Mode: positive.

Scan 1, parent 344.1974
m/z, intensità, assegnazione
84.8709, 3, 
141.1021, 15, C7H13N2O+
144.0809, 5, C10H10N+
158.0961, 100, C11H12N+
168.0799, 9, C12H10N+
170.0593, 3, 
170.0960, 14, C12H12N+
175.0750, 5, C11H11O2+
184.0751, 6, C12H10NO+
185.1067, 11, C12H13N2+
187.1228, 3, 
196.0755, 11, C13H10NO+
314.0676, 3, 
327.1681, 5, C19H23N2O3+ (loss of NH3)
Annotation: Likely formula C19H25N3O3 ([M+H]+, ion C19H26N3O3+). It comes off at 20.5 min.
Chance of each structure for C19H25N3O3 [M+H]+: CCC(C)C(NC(=O)C1Cc2c([nH]c3ccccc23)C(C)N1)C(=O)O (in silico) 0.11 | CC(C)CC(NC(=O)C1Cc2c([nH]c3ccccc23)C(C)N1)C(=O)O (in silico) 0.03 | none of these 0.86

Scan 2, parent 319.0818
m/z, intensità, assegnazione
111.0079, 4, C5H3O3+ (*c1cc(=O)cc(O)o1)
127.0387, 10, C6H7O3+ (*Cc1cc(=O)cc(O)o1)
151.0386, 42, C8H7O3+
153.0175, 4, C7H5O4+
191.0697, 9, C11H11O3+
193.0487, 6, C10H9O4+ (*C1(O)CC(=O)c2c(C)cc(O)cc2O1)
195.0280, 3, C9H7O5+
217.0491, 6, C12H9O4+
259.0594, 100, C14H11O5+ (loss of C2H4O2)
301.0694, 14, C16H13O6+ (loss of H2O)
Annotation: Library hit: Octoketide 4b; C16H14O7; [M+H]+; Cc1cc(O)cc2c1C(=O)CC(O)(Cc1cc(=O)cc(O)o1)O2. It comes off at 20.4 min.

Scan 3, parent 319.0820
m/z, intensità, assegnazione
68.9979, 2, C3HO2+
111.0078, 5, C5H3O3+ (*c1cc(=O)cc(O)o1)
127.0388, 11, C6H7O3+ (*Cc1cc(=O)cc(O)o1)
151.0386, 43, C8H7O3+
153.0179, 5, C7H5O4+
191.0696, 11, C11H11O3+
193.0490, 8, C10H9O4+ (*C1(O)CC(=O)c2c(C)cc(O)cc2O1)
195.0284, 3, C9H7O5+
217.0488, 4, C12H9O4+
259.0594, 100, C14H11O5+ (loss of C2H4O2)
301.0698, 13, C16H13O6+ (loss of H2O)
Annotation: Octoketide 4b, C16H14O7, [M+H]+, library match (level 2). SMILES Cc1cc(O)cc2c1C(=O)CC(O)(Cc1cc(=O)cc(O)o1)O2. Belongs to Benzopyrans. It comes off at 20.5 min.

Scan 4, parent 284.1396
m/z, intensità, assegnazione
53.9671, 3, 
79.0734, 3, 
91.8843, 3, 
105.9750, 3, 
109.9352, 4, 
130.0650, 100, C9H8N+
132.0807, 7, C9H10N+
159.0909, 4, C10H11N2+
160.1973, 3, 
170.0589, 8, C11H8NO+
192.0520, 4, 
198.1843, 4, 
199.0878, 5, C12H11N2O+ (loss of C4H7NO)
227.0815, 6, C13H11N2O2+ (loss of C3H7N)
256.0945, 5, 
257.8917, 4, 
266.2109, 5, 
284.1390, 11, precursor
Annotation: cyclo(L-Trp-L-Pro), O=C1NC(Cc2c[nH]c3ccccc23)C(=O)N2CCCC12 or a close isomer (C16H17N3O2, [M+H]+). Class: Carboxylic acids and derivatives. It comes off at 20.4 min.
Chance of each structure for C16H17N3O2 [M+H]+: cyclo(L-Trp-L-Pro), O=C1NC(Cc2c[nH]c3ccccc23)C(=O)N2CCCC12 0.94 | none of these 0.06

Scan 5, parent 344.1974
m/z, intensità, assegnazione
113.1071, 2, 
130.0649, 3, 
141.1021, 17, C7H13N2O+
143.0723, 2, 
144.0805, 6, C10H10N+
156.0804, 3, 
158.0960, 100, C11H12N+
159.0913, 2, 
168.0804, 7, C12H10N+
170.0599, 3, 
170.0960, 14, C12H12N+
175.0746, 3, 
184.0755, 5, C12H10NO+
185.1067, 13, C12H13N2+
187.1069, 4, C8H15N2O3+
187.1223, 3, 
196.0750, 6, C13H10NO+
327.1708, 3, 
Annotation: Likely formula C19H25N3O3 ([M+H]+, ion C19H26N3O3+). It comes off at 20.4 min.
Chance of each structure for C19H25N3O3 [M+H]+: CCC(C)C(NC(=O)C1Cc2c([nH]c3ccccc23)C(C)N1)C(=O)O (in silico) 0.11 | CC(C)CC(NC(=O)C1Cc2c([nH]c3ccccc23)C(C)N1)C(=O)O (in silico) 0.03 | none of these 0.86

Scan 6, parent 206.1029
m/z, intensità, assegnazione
73.0291, 100, C3H5O2+
88.0761, 13, C4H10NO+
91.8792, 5, 
114.0913, 9, C6H12NO+ (loss of C2H4O4)
121.8499, 3, 
134.0811, 6, C5H12NO3+ (loss of C3H4O2)
135.9018, 3, 
146.0605, 3, 
160.0964, 78, C7H14NO3+ (loss of CH2O2)
206.1016, 41, precursor
Annotation: Likely formula C8H15NO5 ([M+H]+, ion C8H16NO5+). Class: Carboxylic acids and derivatives. It comes off at 20.4 min.
Chance of each structure for C8H15NO5 [M+H]+: O=COCCN(CCO)CCOC=O (in silico) 0.12 | none of these 0.88

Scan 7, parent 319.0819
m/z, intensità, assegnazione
111.0080, 5, C5H3O3+ (*c1cc(=O)cc(O)o1)
127.0389, 13, C6H7O3+ (*Cc1cc(=O)cc(O)o1)
151.0387, 41, C8H7O3+
153.0176, 5, C7H5O4+
191.0696, 11, C11H11O3+
193.0490, 6, C10H9O4+ (*C1(O)CC(=O)c2c(C)cc(O)cc2O1)
195.0282, 3, C9H7O5+
217.0493, 4, C12H9O4+
259.0594, 100, C14H11O5+ (loss of C2H4O2)
301.0695, 16, C16H13O6+ (loss of H2O)
Annotation: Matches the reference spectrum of Octoketide 4b. Formula C16H14O7, ion [M+H]+, structure Cc1cc(O)cc2c1C(=O)CC(O)(Cc1cc(=O)cc(O)o1)O2. Class: Benzopyrans. It comes off at 20.4 min.

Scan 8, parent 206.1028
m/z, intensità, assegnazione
50.0559, 2, 
73.0291, 100, C3H5O2+
88.0759, 13, C4H10NO+
95.1225, 2, 
114.0913, 12, C6H12NO+ (loss of C2H4O4)
134.0810, 6, C5H12NO3+ (loss of C3H4O2)
146.0598, 5, 
160.0965, 84, C7H14NO3+ (loss of CH2O2)
206.1016, 44, precursor
Annotation: Likely formula C8H15NO5 ([M+H]+, ion C8H16NO5+). Class: Carboxylic acids and derivatives. It comes off at 20.4 min.
Chance of each structure for C8H15NO5 [M+H]+: O=COCCN(CCO)CCOC=O (in silico) 0.12 | none of these 0.88

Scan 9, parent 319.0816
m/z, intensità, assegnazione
68.9980, 2, C3HO2+
111.0080, 5, C5H3O3+ (*c1cc(=O)cc(O)o1)
127.0388, 11, C6H7O3+ (*Cc1cc(=O)cc(O)o1)
151.0386, 43, C8H7O3+
153.0179, 5, C7H5O4+
191.0693, 9, C11H11O3+
193.0493, 8, C10H9O4+ (*C1(O)CC(=O)c2c(C)cc(O)cc2O1)
195.0284, 4, C9H7O5+
217.0496, 5, C12H9O4+
259.0594, 100, C14H11O5+ (loss of C2H4O2)
301.0692, 14, C16H13O6+ (loss of H2O)
Annotation: [M+H]+, C16H14O7, Oc1cc(=O)cc(CC2(O)CC(=O)c3c(C)cc(O)cc3O2)o1, Octoketide 4b [level 2]. Compound class: Organoheterocyclic compounds / Benzopyrans. It comes off at 20.4 min.

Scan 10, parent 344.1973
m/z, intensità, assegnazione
113.1075, 2, 
141.1020, 18, C7H13N2O+
144.0806, 5, C10H10N+
156.0798, 3, 
158.0960, 100, C11H12N+
159.0918, 2, 
168.0801, 7, C12H10N+
170.0600, 3, 
170.0954, 14, C12H12N+
175.0755, 2, 
184.0754, 4, 
185.1063, 13, C12H13N2+
187.1071, 4, 
187.1226, 4, C12H15N2+
196.0746, 7, C13H10NO+
301.1540, 2, 
327.1693, 5, C19H23N2O3+ (loss of NH3)
Annotation: Likely formula C19H25N3O3 ([M+H]+, ion C19H26N3O3+). Class: Carboxylic acids and derivatives. It comes off at 20.4 min.
Chance of each structure for C19H25N3O3 [M+H]+: CCC(C)C(NC(=O)C1Cc2c([nH]c3ccccc23)C(C)N1)C(=O)O (in silico) 0.11 | CC(C)CC(NC(=O)C1Cc2c([nH]c3ccccc23)C(C)N1)C(=O)O (in silico) 0.03 | none of these 0.86

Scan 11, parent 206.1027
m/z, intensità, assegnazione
73.0291, 100, C3H5O2+
88.0762, 15, C4H10NO+
114.0912, 10, C6H12NO+ (loss of C2H4O4)
134.0812, 4, 
146.0593, 6, 
160.0965, 89, C7H14NO3+ (loss of CH2O2)
173.1814, 3, 
177.0288, 3, 
206.1017, 44, precursor
Annotation: Likely formula C8H15NO5 ([M+H]+, ion C8H16NO5+). Class: Carboxylic acids and derivatives. It comes off at 20.4 min.
Chance of each structure for C8H15NO5 [M+H]+: O=COCCN(CCO)CCOC=O (in silico) 0.12 | none of these 0.88

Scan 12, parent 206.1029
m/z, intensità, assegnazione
50.0311, 2, 
73.0291, 100, C3H5O2+
88.0761, 11, C4H10NO+
91.8843, 3, 
114.0917, 8, C6H12NO+ (loss of C2H4O4)
134.0805, 5, C5H12NO3+ (loss of C3H4O2)
146.0595, 8, 
160.0965, 88, C7H14NO3+ (loss of CH2O2)
206.1017, 45, precursor
Annotation: Likely formula C8H15NO5 ([M+H]+, ion C8H16NO5+). Class: Carboxylic acids and derivatives. It comes off at 20.4 min.
Chance of each structure for C8H15NO5 [M+H]+: O=COCCN(CCO)CCOC=O (in silico) 0.12 | none of these 0.88

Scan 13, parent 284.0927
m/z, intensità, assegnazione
61.9938, 3, 
67.0406, 2, 
130.0650, 100, C9H8N+
132.0801, 9, C9H10N+
159.0909, 3, 
170.0592, 10, C11H8NO+
284.0914, 53, precursor
Annotation: Best ion formula, uncertain: C16H14NO4+. It comes off at 20.5 min.

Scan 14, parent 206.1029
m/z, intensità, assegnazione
73.0291, 100, C3H5O2+
85.0896, 3, 
88.0761, 15, C4H10NO+
114.0914, 10, C6H12NO+ (loss of C2H4O4)
134.0811, 3, 
146.0596, 6, 
160.0963, 79, C7H14NO3+ (loss of CH2O2)
206.1015, 43, precursor
Annotation: Likely formula C8H15NO5 ([M+H]+, ion C8H16NO5+). Class: Carboxylic acids and derivatives. It comes off at 20.5 min.
Chance of each structure for C8H15NO5 [M+H]+: O=COCCN(CCO)CCOC=O (in silico) 0.12 | none of these 0.88

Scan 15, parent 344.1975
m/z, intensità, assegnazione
141.1016, 17, C7H13N2O+
144.0802, 7, C10H10N+
156.0801, 4, 
158.0961, 100, C11H12N+
168.0802, 7, C12H10N+
170.0598, 4, 
170.0959, 12, C12H12N+
175.0750, 5, C11H11O2+
184.0744, 4, C12H10NO+
185.1069, 11, C12H13N2+
187.1073, 3, 
187.1232, 3, 
196.0760, 5, C13H10NO+
199.2240, 2, 
227.2622, 2, 
327.1697, 6, C19H23N2O3+ (loss of NH3)
Annotation: Likely formula C19H25N3O3 ([M+H]+, ion C19H26N3O3+). It comes off at 20.5 min.
Chance of each structure for C19H25N3O3 [M+H]+: CCC(C)C(NC(=O)C1Cc2c([nH]c3ccccc23)C(C)N1)C(=O)O (in silico) 0.11 | CC(C)CC(NC(=O)C1Cc2c([nH]c3ccccc23)C(C)N1)C(=O)O (in silico) 0.03 | none of these 0.86

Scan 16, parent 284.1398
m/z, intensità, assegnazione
91.8851, 4, 
130.0650, 100, C9H8N+
132.0805, 8, C9H10N+
159.0910, 3, 
170.0596, 12, C11H8NO+
233.0878, 4, 
266.0811, 4, 
284.1391, 8, precursor
Annotation: cyclo(L-Trp-L-Pro), O=C1NC(Cc2c[nH]c3ccccc23)C(=O)N2CCCC12 or a close isomer (C16H17N3O2, [M+H]+). Class: Carboxylic acids and derivatives. It comes off at 20.4 min.
Chance of each structure for C16H17N3O2 [M+H]+: cyclo(L-Trp-L-Pro), O=C1NC(Cc2c[nH]c3ccccc23)C(=O)N2CCCC12 0.97 | none of these 0.03

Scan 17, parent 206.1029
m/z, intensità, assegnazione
63.9169, 2, 
65.8854, 2, 
73.0291, 100, C3H5O2+
88.0762, 13, C4H10NO+
114.0912, 11, C6H12NO+ (loss of C2H4O4)
134.0816, 3, 
146.0591, 4, 
160.0964, 74, C7H14NO3+ (loss of CH2O2)
206.1018, 37, precursor
Annotation: Likely formula C8H15NO5 ([M+H]+, ion C8H16NO5+). Class: Carboxylic acids and derivatives. It comes off at 20.5 min.
Chance of each structure for C8H15NO5 [M+H]+: O=COCCN(CCO)CCOC=O (in silico) 0.12 | none of these 0.88

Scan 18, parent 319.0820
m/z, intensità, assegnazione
68.9981, 3, C3HO2+
111.0077, 3, C5H3O3+ (*c1cc(=O)cc(O)o1)
125.0596, 2, C7H9O2+
127.0389, 12, C6H7O3+ (*Cc1cc(=O)cc(O)o1)
151.0387, 42, C8H7O3+
153.0180, 5, C7H5O4+
191.0701, 10, C11H11O3+
193.0490, 8, C10H9O4+ (*C1(O)CC(=O)c2c(C)cc(O)cc2O1)
195.0288, 3, C9H7O5+
217.0487, 4, C12H9O4+
259.0594, 100, C14H11O5+ (loss of C2H4O2)
301.0702, 16, C16H13O6+ (loss of H2O)
Annotation: Neutral formula C16H14O7 ([M+H]+); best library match Octoketide 4b, SMILES Cc1cc(O)cc2c1C(=O)CC(O)(Cc1cc(=O)cc(O)o1)O2. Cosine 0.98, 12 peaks. It comes off at 20.5 min.

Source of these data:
Organism: Streptomyces coelicolor
MS platform: Diones UltiMate 3000
Preparation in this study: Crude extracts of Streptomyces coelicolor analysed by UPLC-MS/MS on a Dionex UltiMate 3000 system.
Project: Streptomyces data August 2019
Accession: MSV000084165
